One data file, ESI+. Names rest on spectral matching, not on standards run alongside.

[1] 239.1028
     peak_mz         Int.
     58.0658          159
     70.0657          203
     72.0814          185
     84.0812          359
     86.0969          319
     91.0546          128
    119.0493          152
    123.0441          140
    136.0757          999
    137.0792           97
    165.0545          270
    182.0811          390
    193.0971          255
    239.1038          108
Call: Formula C11H14N2O4, ion [M+H]+. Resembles Gly-Tyr (NCC(=O)NC(Cc1ccc(O)cc1)C(=O)O) but not peak for peak; possibly an isomer. Elutes at 0.5 min.
Fragment ions: m/z 70.0657 C4H8N+ (loss of C7H7NO4); m/z 72.0814 C4H10N+ (loss of C7H5NO4); m/z 84.0812 C5H10N+ (loss of C6H5NO4); m/z 86.0969 C5H12N+ (loss of C6H3NO4); m/z 91.0546 C7H7+ (loss of C4H8N2O4); m/z 119.0493 C8H7O+ (loss of C3H8N2O3); m/z 123.0441 C7H7O2+ (loss of C4H8N2O2); m/z 136.0757 C8H10NO+ (loss of C3H5NO3); m/z 165.0545 C9H9O3+ (loss of C2H6N2O); m/z 182.0811 C9H12NO3+ (loss of C2H3NO); m/z 193.0971 C10H13N2O2+ (loss of CH2O2); m/z 239.1038 C11H15N2O4+ precursor

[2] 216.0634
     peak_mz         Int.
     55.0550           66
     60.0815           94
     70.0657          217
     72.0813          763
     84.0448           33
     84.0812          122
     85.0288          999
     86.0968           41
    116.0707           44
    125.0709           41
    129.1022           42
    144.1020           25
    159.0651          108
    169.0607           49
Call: Ion formula C10H11NNaO3+; adduct and structure open. This ion alone may not settle the call. Confidence 0.96. Elutes at 0.5 min.
Fragment ions: m/z 55.0550 C4H7+ (loss of C6H4NNaO3); m/z 70.0657 C4H8N+ (loss of C6H3NaO3); m/z 85.0288 C4H5O2+ (loss of C6H6NNaO); m/z 159.0651 C8H10NNaO+•

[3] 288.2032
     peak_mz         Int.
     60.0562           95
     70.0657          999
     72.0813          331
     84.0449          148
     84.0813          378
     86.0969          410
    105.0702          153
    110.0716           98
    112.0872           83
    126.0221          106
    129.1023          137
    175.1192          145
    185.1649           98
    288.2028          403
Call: Ion C12H26N5O3+, likely [M+H]+ of C12H25N5O3; structure open. Confidence 0.81. Elutes at 0.6 min.
Fragment ions: m/z 70.0657 C4H8N+; m/z 72.0813 C4H10N+; m/z 84.0449 C4H6NO+; m/z 84.0813 C5H10N+; m/z 86.0969 C5H12N+; m/z 105.0702 C8H9+ (loss of C4H17N5O3); m/z 110.0716 C5H8N3+ (loss of C7H18N2O3); m/z 112.0872 C5H10N3+ (loss of C7H16N2O3); m/z 129.1023 C6H13N2O+ (loss of C6H13N3O2); m/z 175.1192 C6H15N4O2+ (loss of C6H11NO); m/z 185.1649 C10H21N2O+ (loss of C2H5N3O2); m/z 288.2028 C12H26N5O3+ precursor

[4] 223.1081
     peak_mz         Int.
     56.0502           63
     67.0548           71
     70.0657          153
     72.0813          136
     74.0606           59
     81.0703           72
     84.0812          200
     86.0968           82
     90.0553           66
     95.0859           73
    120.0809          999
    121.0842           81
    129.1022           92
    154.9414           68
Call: Ion C11H15N2O3+, likely [M+H]+ of C11H14N2O3; structure open. Class: Carboxylic acids and derivatives. Confidence 0.97. Elutes at 0.7 min.
Fragment ions: m/z 56.0502 C3H6N+ (loss of C8H9NO3); m/z 67.0548 C5H7+ (loss of C6H8N2O3); m/z 70.0657 C4H8N+ (loss of C7H7NO3); m/z 72.0813 C4H10N+ (loss of C7H5NO3); m/z 74.0606 C3H8NO+ (loss of C8H7NO2); m/z 81.0703 C6H9+ (loss of C5H6N2O3); m/z 84.0812 C5H10N+ (loss of C6H5NO3); m/z 86.0968 C5H12N+ (loss of C6H3NO3); m/z 90.0553 C3H8NO2+ (loss of C8H7NO); m/z 95.0859 C7H11+ (loss of C4H4N2O3); m/z 120.0809 C8H10N+ (loss of C3H5NO3)

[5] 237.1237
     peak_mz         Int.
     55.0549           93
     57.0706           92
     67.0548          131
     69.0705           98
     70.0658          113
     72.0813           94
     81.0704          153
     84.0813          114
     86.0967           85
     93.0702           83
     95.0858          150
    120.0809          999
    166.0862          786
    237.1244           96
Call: Ion C12H17N2O3+, likely [M+H]+ of C12H16N2O3; structure open. Confidence 0.99. Elutes at 1.4 min.
Possible structures for C12H16N2O3 [M+H]+ (probability): Ala-phe, CC(N)C(=O)NC(Cc1ccccc1)C(=O)O: 8%; 2-[[2-(methylamino)acetyl]amino]-3-phenylpropanoic acid, CNCC(=O)NC(Cc1ccccc1)C(=O)O (in silico): 5%; none of these: 87%
Fragment ions: m/z 55.0549 C4H7+ (loss of C8H10N2O3); m/z 57.0706 C4H9+ (loss of C8H8N2O3); m/z 67.0548 C5H7+ (loss of C7H10N2O3); m/z 69.0705 C5H9+ (loss of C7H8N2O3); m/z 70.0658 C4H8N+ (loss of C8H9NO3); m/z 72.0813 C4H10N+ (loss of C8H7NO3); m/z 81.0704 C6H9+ (loss of C6H8N2O3); m/z 84.0813 C5H10N+ (loss of C7H7NO3); m/z 86.0967 C5H12N+ (loss of C7H5NO3); m/z 93.0702 C7H9+ (loss of C5H8N2O3); m/z 95.0858 C7H11+ (loss of C5H6N2O3); m/z 120.0809 C8H10N+ (loss of C4H7NO3); m/z 166.0862 C9H12NO2+ (loss of C3H5NO); m/z 237.1244 C12H17N2O3+ precursor

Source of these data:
Source: Mus musculus
Acquired on: Q Exactive Plus
Sample metadata: treatment: vehicle; intestine segment position: A; time: 10 days of treatment; material: large intestine tissue; health: acute Chagas disease (T. cruzi infected)
Title: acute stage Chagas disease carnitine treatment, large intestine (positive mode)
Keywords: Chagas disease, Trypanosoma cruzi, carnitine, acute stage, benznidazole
